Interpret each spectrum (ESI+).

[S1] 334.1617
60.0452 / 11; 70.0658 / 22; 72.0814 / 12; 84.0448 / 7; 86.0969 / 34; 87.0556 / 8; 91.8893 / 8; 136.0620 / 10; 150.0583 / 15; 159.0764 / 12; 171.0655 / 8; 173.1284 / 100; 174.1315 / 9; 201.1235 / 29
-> Ion C13H24N3O7+, likely [M+H]+ of C13H23N3O7; structure open. Eluted at 0.5 min.
Peak assignments: 60.0452: C2H6NO+ | 70.0658: C4H8N+ | 72.0814: C4H10N+ | 84.0448: C4H6NO+ | 86.0969: C5H12N+ | 87.0556: C3H7N2O+ | 159.0764: C6H11N2O3+ | 171.0655: C8H11O4+ | 173.1284: C8H17N2O2+ | 201.1235: C9H17N2O3+

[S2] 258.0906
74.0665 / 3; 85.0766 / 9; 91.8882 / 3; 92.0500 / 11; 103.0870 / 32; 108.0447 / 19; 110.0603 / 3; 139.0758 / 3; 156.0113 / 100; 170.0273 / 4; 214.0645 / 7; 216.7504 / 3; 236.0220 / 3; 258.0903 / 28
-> Ion C10H16N3O3S+, likely [M+H]+ of C10H15N3O3S; structure open. Likely class: Benzene and substituted derivatives. Eluted at 0.7 min.
Peak assignments: 85.0766: C4H9N2+ | 92.0500: C6H6N+ | 103.0870: C4H11N2O+ | 108.0447: C6H6NO+ | 156.0113: C6H6NO2S+ | 214.0645: C8H12N3O2S+ | 258.0903: precursor

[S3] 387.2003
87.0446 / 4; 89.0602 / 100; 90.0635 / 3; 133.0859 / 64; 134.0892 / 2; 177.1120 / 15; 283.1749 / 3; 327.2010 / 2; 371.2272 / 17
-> Ion C19H31O8+, likely [M+H]+ of C19H30O8; structure open. Eluted at 2.4 min.
Peak assignments: 89.0602: C4H9O2+ | 133.0859: C6H13O3+ | 177.1120: C8H17O4+
Candidates for C19H30O8 [M+H]+, with the chance of each: CC(=O)CCC1=C(C)C(=O)C(OC2OC(CO)C(O)C(O)C2O)CC1(C)C, p=6% | Citroside A, CC(=O)C=C=C1C(C)(C)CC(O)CC1(C)OC1OC(CO)C(O)C(O)C1O, p=5% | CC(=O)C=C(O)C1=C(C)CC(OC2OC(CO)C(O)C(O)C2O)CC1(C)C, p=4% | not listed, p=85%

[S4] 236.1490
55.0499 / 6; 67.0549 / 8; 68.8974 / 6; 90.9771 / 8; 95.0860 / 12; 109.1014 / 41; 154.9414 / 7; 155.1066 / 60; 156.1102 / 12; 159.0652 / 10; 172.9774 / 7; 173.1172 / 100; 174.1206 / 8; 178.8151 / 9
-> Ion C10H22NO5+, likely [M+NH4]+ of C10H18O5; structure open. Eluted at 2.8 min.
Peak assignments: 67.0549: C5H7+ | 95.0860: C7H11+ | 109.1014: C8H13+ | 155.1066: C9H15O2+ | 159.0652: C7H11O4+ | 173.1172: C9H17O3+
Candidates for C10H18O5 [M+NH4]+, with the chance of each: 2-Hydroxydecanedioic acid, O=C(O)CCCCCCCC(O)C(=O)O, p=12% | not listed, p=88%

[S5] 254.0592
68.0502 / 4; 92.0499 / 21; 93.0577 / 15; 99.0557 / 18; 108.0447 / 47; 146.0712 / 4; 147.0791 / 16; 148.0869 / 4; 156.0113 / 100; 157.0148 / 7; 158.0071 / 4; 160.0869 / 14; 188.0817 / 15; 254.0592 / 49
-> Composition C10H12N3O3S+; not identified further. Likely class: Benzene and substituted derivatives. Eluted at 3.0 min.
Peak assignments: 68.0502: C4H6N+ | 92.0499: C6H6N+ | 93.0577: C6H7N+• | 99.0557: C4H7N2O+ | 108.0447: C6H6NO+ | 146.0712: C8H8N3+ | 147.0791: C8H9N3+• | 148.0869: C8H10N3+ | 156.0113: C6H6NO2S+ | 160.0869: C9H10N3+ | 188.0817: C10H10N3O+ | 254.0592: precursor

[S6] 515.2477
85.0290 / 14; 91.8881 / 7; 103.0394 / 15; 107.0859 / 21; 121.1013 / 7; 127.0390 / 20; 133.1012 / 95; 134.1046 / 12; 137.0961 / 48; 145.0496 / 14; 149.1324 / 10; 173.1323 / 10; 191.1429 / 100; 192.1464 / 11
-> Composition C25H39O11+; not identified further. Likely class: Saccharolipids. Eluted at 3.2 min.
Peak assignments: 85.0290: C4H5O2+ | 103.0394: C4H7O3+ | 107.0859: C8H11+ | 121.1013: C9H13+ | 127.0390: C6H7O3+ | 133.1012: C10H13+ | 137.0961: C9H13O+ | 145.0496: C6H9O4+ | 149.1324: C11H17+ | 173.1323: C13H17+ | 191.1429: C13H19O+

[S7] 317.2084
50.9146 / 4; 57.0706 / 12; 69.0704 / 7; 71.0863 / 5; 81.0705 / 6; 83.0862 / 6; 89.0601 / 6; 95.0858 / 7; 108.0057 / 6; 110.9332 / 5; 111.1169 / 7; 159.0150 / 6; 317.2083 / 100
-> Composition C18H30NaO3+; not identified further. Another ion of the same compound would help confirm this. Eluted at 5.7 min.
Peak assignments: 57.0706: C4H9+ | 69.0704: C5H9+ | 71.0863: C5H11+ | 81.0705: C6H9+ | 83.0862: C6H11+ | 95.0858: C7H11+ | 111.1169: C8H15+ | 317.2083: precursor

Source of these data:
Organism: Homo sapiens
Instrument: Q Exactive
Study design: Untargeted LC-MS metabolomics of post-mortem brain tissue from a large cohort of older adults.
Material: brain tissue
Data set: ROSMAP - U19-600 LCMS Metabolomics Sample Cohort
Keywords: brain
Accession: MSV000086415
